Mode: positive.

{"spectrum": "S1", "precursor": 446.4034, "chargeState": "1+", "peaks": [[233.1895, 100, "C16H25O+"], [429.3724, 97, "C29H49O2+ loss of NH3"], [411.3602, 51, "C29H47O+ loss of H2O + NH3"], [245.1897, 48, "C17H25O+"], [430.3755, 33], [446.3972, 26, "C29H52NO2+ precursor"], [412.3662, 16], [215.1781, 15, "C16H23+"], [234.1922, 15], [127.1116, 12, "C8H15O+"], [246.1930, 10], [109.1014, 10, "C8H13+"], [129.1285, 7, "C8H17O+"], [123.1167, 7, "C9H15+"]]}
Result: Ion C29H52NO2+, likely [M+NH4]+ of C29H48O2; structure open. Likely class: Steroids and steroid derivatives. (p = 0.90). tR 11.3 min.

{"spectrum": "S2", "precursor": 441.3761, "chargeState": "1+", "peaks": [[423.3617, 100, "C30H47O+ loss of H2O"], [424.3648, 35], [441.3736, 32, "C30H49O2+ precursor"], [425.3696, 6], [109.1020, 6, "C8H13+"], [317.2846, 6, "C22H37O+"], [405.3518, 5, "C30H45+ loss of 2 H2O"], [231.2088, 4, "C17H27+"]]}
Result: Ion C30H49O2+, likely [M+H]+ of C30H48O2; structure open. (p = 0.90). tR 12.3 min.

{"spectrum": "S3", "precursor": 441.3762, "chargeState": "1+", "peaks": [[423.3619, 100, "C30H47O+ loss of H2O"], [441.3734, 35, "C30H49O2+ precursor"], [424.3652, 34], [425.3705, 9], [317.2832, 6, "C22H37O+"], [405.3516, 6, "C30H45+ loss of 2 H2O"], [119.0861, 5, "C9H11+"], [109.1026, 5, "C8H13+"], [147.1187, 4], [135.1175, 4, "C10H15+"], [191.1792, 4, "C14H23+"]]}
Result: Ion C30H49O2+, likely [M+H]+ of C30H48O2; structure open. (p = 0.90). tR 12.3 min.

{"spectrum": "S4", "precursor": 441.3761, "chargeState": "1+", "peaks": [[441.3718, 100, "C30H49O2+ precursor"], [423.3620, 25, "C30H47O+ loss of H2O"], [165.1292, 11], [175.1484, 10, "C13H19+"], [219.2101, 10, "C16H27+"], [149.1313, 9], [424.3696, 9], [205.1946, 9, "C15H25+"], [191.1801, 8, "C14H23+"], [123.1165, 7, "C9H15+"], [147.1186, 7], [163.1492, 7, "C12H19+"], [109.1040, 6], [161.1335, 6, "C12H17+"]]}
Result: The ion is C30H49O2+. (p = 1.00). tR 11.6 min.

{"spectrum": "S5", "precursor": 592.4620, "chargeState": "1+", "peaks": [[395.3668, 100, "C29H47+"], [396.3684, 29], [297.2571, 25, "C22H33+"], [257.2261, 11, "C19H29+"], [159.1168, 8, "C12H15+"], [161.1326, 8, "C12H17+"], [147.1180, 7, "C11H15+"], [298.2596, 7], [175.1482, 6, "C13H19+"], [283.2415, 5, "C21H31+"], [149.1323, 5], [203.1793, 5, "C15H23+"], [271.2426, 5], [109.1027, 4, "C8H13+"]]}
Result: Tentative: Stigmasterol glucoside (C35H58O6, [M+NH4]+), CCC(C=CC(C)C1CCC2C3CC=C4CC(OC5OC(CO)C(O)C(O)C5O)CCC4(C)C3CCC12C)C(C)C, or a close isomer. tR 11.0 min.

{"spectrum": "S6", "precursor": 675.6826, "chargeState": "1+", "peaks": [[338.3424, 100, "C22H44NO+"], [339.3451, 24], [321.3152, 12, "C22H41O+"]]}
Result: The ion is C44H87N2O2+. Likely class: Fatty Acyls. (p = 0.99). tR 12.8 min.

{"spectrum": "S7", "precursor": 460.4200, "chargeState": "1+", "peaks": [[425.3769, 100, "C30H49O+ loss of H2O + NH3"], [191.1782, 60, "C14H23+"], [203.1798, 29, "C15H23+"], [426.3756, 28, "C29H48NO+ loss of CH6O"], [443.3922, 18, "C30H51O2+ loss of NH3"], [217.1954, 16, "C16H25+"], [109.1016, 16, "C8H13+"], [221.1891, 15, "C15H25O+"], [135.1167, 15, "C10H15+"], [95.0847, 14, "C7H11+"], [235.2045, 14, "C16H27O+"], [163.1487, 13, "C12H19+"], [407.3657, 13, "C30H47+ loss of 2 H2O + NH3"], [460.4143, 12, "C30H54NO2+ precursor"]]}
Result: The ion is C30H54NO2+. (p = 1.00). tR 12.8 min.

{"spectrum": "S8", "precursor": 441.3761, "chargeState": "1+", "peaks": [[423.3628, 100, "C30H47O+ loss of H2O"], [441.3733, 32, "C30H49O2+ precursor"], [424.3659, 31], [405.3481, 6, "C30H45+ loss of 2 H2O"], [425.3661, 6], [147.1176, 5, "C11H15+"], [137.0961, 5, "C9H13O+"], [109.1014, 4, "C8H13+"], [123.1154, 4, "C9H15+"]]}
Result: Ion C30H49O2+, likely [M+H]+ of C30H48O2; structure open. (p = 0.90). tR 12.3 min.

{"spectrum": "S9", "precursor": 441.3766, "chargeState": "1+", "peaks": [[441.3723, 100, "C30H49O2+ precursor"], [423.3631, 29, "C30H47O+ loss of H2O"], [149.1321, 16], [161.1354, 12], [424.3646, 11], [123.1178, 10, "C9H15+"], [109.1022, 10, "C8H13+"], [135.1175, 10, "C10H15+"], [147.1174, 9, "C11H15+"], [191.1780, 9, "C14H23+"], [175.1474, 9, "C13H19+"], [217.1928, 9, "C16H25+"], [425.3827, 8], [205.1955, 8, "C15H25+"]]}
Result: The ion is C30H49O2+. (p = 0.92). tR 11.6 min.

{"spectrum": "S10", "precursor": 338.3445, "chargeState": "1+", "peaks": [[338.3425, 100, "C22H44NO+ precursor"], [321.3148, 27, "C22H41O+ loss of NH3"], [303.3044, 15, "C22H39+ loss of H2O + NH3"], [97.1014, 8, "C7H13+"], [322.3203, 7], [83.0865, 6, "C6H11+"], [149.1326, 6], [121.1015, 5], [111.1161, 5, "C8H15+"], [135.1177, 4, "C10H15+"], [114.0924, 4, "C6H12NO+"], [109.1010, 4, "C8H13+"], [184.1687, 4, "C11H22NO+"], [142.1231, 4, "C8H16NO+"]]}
Result: The ion is C22H44NO+. Likely class: Fatty Acyls. (p = 1.00). tR 12.8 min.

{"spectrum": "S11", "precursor": 338.3462, "chargeState": "1+", "peaks": [[338.3429, 100, "C22H44NO+ precursor"], [321.3153, 31, "C22H41O+ loss of NH3"], [303.3052, 19, "C22H39+ loss of H2O + NH3"], [97.1018, 12, "C7H13+"], [111.1173, 8, "C8H15+"], [135.1174, 8, "C10H15+"], [83.0866, 8, "C6H11+"], [114.0917, 7, "C6H12NO+"], [95.0862, 7, "C7H11+"], [149.1333, 7], [322.3203, 7], [128.1070, 7, "C7H14NO+"], [109.1014, 6, "C8H13+"], [121.1015, 6]]}
Result: Ion C22H44NO+, likely [M+H]+ of C22H43NO; structure open. Likely class: Fatty Acyls. (p = 0.98). tR 12.9 min.

{"spectrum": "S12", "precursor": 446.4028, "chargeState": "1+", "peaks": [[233.1888, 100, "C16H25O+"], [429.3723, 87, "C29H49O2+ loss of NH3"], [411.3587, 45, "C29H47O+ loss of H2O + NH3"], [245.1911, 36, "C17H25O+"], [385.2325, 24], [430.3707, 23, "C28H48NO2+ loss of CH4"], [215.1805, 22, "C16H23+"], [234.1914, 17], [109.1020, 11, "C8H13+"], [444.3867, 11], [412.3613, 10], [246.1953, 9], [431.3755, 9], [129.1291, 9]]}
Result: The ion is C29H52NO2+. (p = 0.97). tR 11.4 min.

{"spectrum": "S13", "precursor": 441.3767, "chargeState": "1+", "peaks": [[423.3624, 100, "C30H47O+ loss of H2O"], [441.3714, 36, "C30H49O2+ precursor"], [424.3646, 32], [425.3702, 6], [317.2841, 6, "C22H37O+"], [405.3505, 5, "C30H45+ loss of 2 H2O"], [147.1166, 5, "C11H15+"], [119.0874, 4], [109.1023, 4, "C8H13+"]]}
Result: Ion C30H49O2+, likely [M+H]+ of C30H48O2; structure open. (p = 0.91). tR 12.3 min.

{"spectrum": "S14", "precursor": 338.3455, "chargeState": "1+", "peaks": [[338.3416, 100, "C22H44NO+ precursor"], [321.3147, 30, "C22H41O+ loss of NH3"], [303.3039, 17, "C22H39+ loss of H2O + NH3"], [97.1016, 11, "C7H13+"], [111.1173, 8, "C8H15+"], [135.1167, 7, "C10H15+"], [322.3186, 7], [83.0862, 7, "C6H11+"], [149.1323, 7], [114.0910, 6, "C6H12NO+"], [109.1015, 6, "C8H13+"], [128.1072, 5, "C7H14NO+"], [95.0857, 5, "C7H11+"], [100.0760, 4, "C5H10NO+"]]}
Result: Ion C22H44NO+, likely [M+H]+ of C22H43NO; structure open. Likely class: Fatty Acyls. (p = 0.98). tR 12.8 min.

{"spectrum": "S15", "precursor": 441.3773, "chargeState": "1+", "peaks": [[441.3727, 100, "C30H49O2+ precursor"], [423.3607, 16, "C30H47O+ loss of H2O"], [149.1306, 9], [163.1466, 7, "C12H19+"], [165.1268, 7, "C11H17O+"], [175.1488, 7, "C13H19+"], [219.2095, 6, "C16H27+"], [147.1180, 6, "C11H15+"], [205.1933, 6, "C15H25+"], [95.0858, 5, "C7H11+"], [424.3654, 5], [109.1023, 5, "C8H13+"], [135.1177, 5, "C10H15+"], [123.1160, 5, "C9H15+"]]}
Result: The ion is C30H49O2+. (p = 1.00). tR 11.5 min.

{"spectrum": "S16", "precursor": 338.3460, "chargeState": "1+", "peaks": [[338.3421, 100, "C22H44NO+ precursor"], [321.3152, 33, "C22H41O+ loss of NH3"], [303.3052, 18, "C22H39+ loss of H2O + NH3"], [97.1014, 14, "C7H13+"], [111.1169, 8, "C8H15+"], [83.0863, 8, "C6H11+"], [149.1322, 8], [322.3184, 8], [114.0918, 7, "C6H12NO+"], [128.1073, 7, "C7H14NO+"], [135.1171, 7, "C10H15+"], [95.0857, 6, "C7H11+"], [109.1013, 6, "C8H13+"], [304.3089, 6]]}
Result: Ion C22H44NO+, likely [M+H]+ of C22H43NO; structure open. Likely class: Fatty Acyls. (p = 0.98). tR 12.9 min.

{"spectrum": "S17", "precursor": 338.3464, "chargeState": "1+", "peaks": [[338.3429, 100, "C22H44NO+ precursor"], [321.3157, 25, "C22H41O+ loss of NH3"], [303.3037, 14, "C22H39+ loss of H2O + NH3"], [97.1017, 9, "C7H13+"], [83.0865, 6, "C6H11+"], [322.3184, 6], [111.1173, 6, "C8H15+"], [135.1166, 6, "C10H15+"], [114.0914, 6, "C6H12NO+"], [149.1326, 5], [109.1015, 5, "C8H13+"], [95.0864, 4, "C7H11+"], [142.1223, 4, "C8H16NO+"], [128.1071, 4, "C7H14NO+"]]}
Result: Ion C22H44NO+, likely [M+H]+ of C22H43NO; structure open. Likely class: Fatty Acyls. (p = 0.98). tR 12.9 min.

{"spectrum": "S18", "precursor": 592.4628, "chargeState": "1+", "peaks": [[395.3668, 100, "C29H47+"], [396.3707, 37], [297.2599, 29, "C22H33+"], [161.1310, 11, "C12H17+"], [257.2306, 9], [283.2413, 9, "C21H31+"], [147.1184, 7, "C11H15+"], [159.1178, 7, "C12H15+"], [175.1478, 7, "C13H19+"], [298.2579, 6], [203.1794, 6, "C15H23+"], [255.2085, 5, "C19H27+"], [135.1182, 4, "C10H15+"], [107.0853, 4, "C8H11+"]]}
Result: C35H58O6, [M+NH4]+: Stigmasterol glucoside or an isomer (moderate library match). OC1C(O)C(CO)OC(OC2CCC3(C)C(=CCC4C3CCC3(C)C(C(C)C=CC(CC)C(C)C)CCC43)C2)C1O. tR 11.0 min.

{"spectrum": "S19", "precursor": 446.4035, "chargeState": "1+", "peaks": [[429.3720, 100, "C29H49O2+ loss of NH3"], [233.1891, 84, "C16H25O+"], [411.3608, 45, "C29H47O+ loss of H2O + NH3"], [245.1890, 40, "C17H25O+"], [430.3758, 32], [234.1924, 16], [215.1786, 15, "C16H23+"], [177.1636, 11, "C13H21+"], [127.1123, 10, "C8H15O+"], [246.1939, 10], [412.3610, 9, "C28H46NO+ loss of CH6O"], [301.2531, 7, "C21H33O+"], [201.1636, 7, "C15H21+"], [129.1274, 6, "C8H17O+"]]}
Result: Ion C29H52NO2+, likely [M+NH4]+ of C29H48O2; structure open. Likely class: Steroids and steroid derivatives. (p = 0.91). tR 11.4 min.

{"spectrum": "S20", "precursor": 338.3453, "chargeState": "1+", "peaks": [[338.3413, 100, "C22H44NO+ precursor"], [321.3156, 31, "C22H41O+ loss of NH3"], [303.3044, 17, "C22H39+ loss of H2O + NH3"], [97.1012, 11, "C7H13+"], [135.1169, 8, "C10H15+"], [114.0920, 8, "C6H12NO+"], [83.0863, 7, "C6H11+"], [149.1327, 7], [111.1175, 6, "C8H15+"], [322.3178, 6], [109.1013, 6, "C8H13+"], [128.1083, 5, "C7H14NO+"], [163.1497, 5, "C12H19+"], [100.0758, 5, "C5H10NO+"]]}
Result: Ion C22H44NO+, likely [M+H]+ of C22H43NO; structure open. Likely class: Fatty Acyls. (p = 0.98). tR 12.9 min.

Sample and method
Source given for the study: eudicotyledons
Acquired on: Maxis II q-TOF
Preparation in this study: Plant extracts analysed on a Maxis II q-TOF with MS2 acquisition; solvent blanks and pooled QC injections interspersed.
This injection: material: stem
Data set: Various plant parts
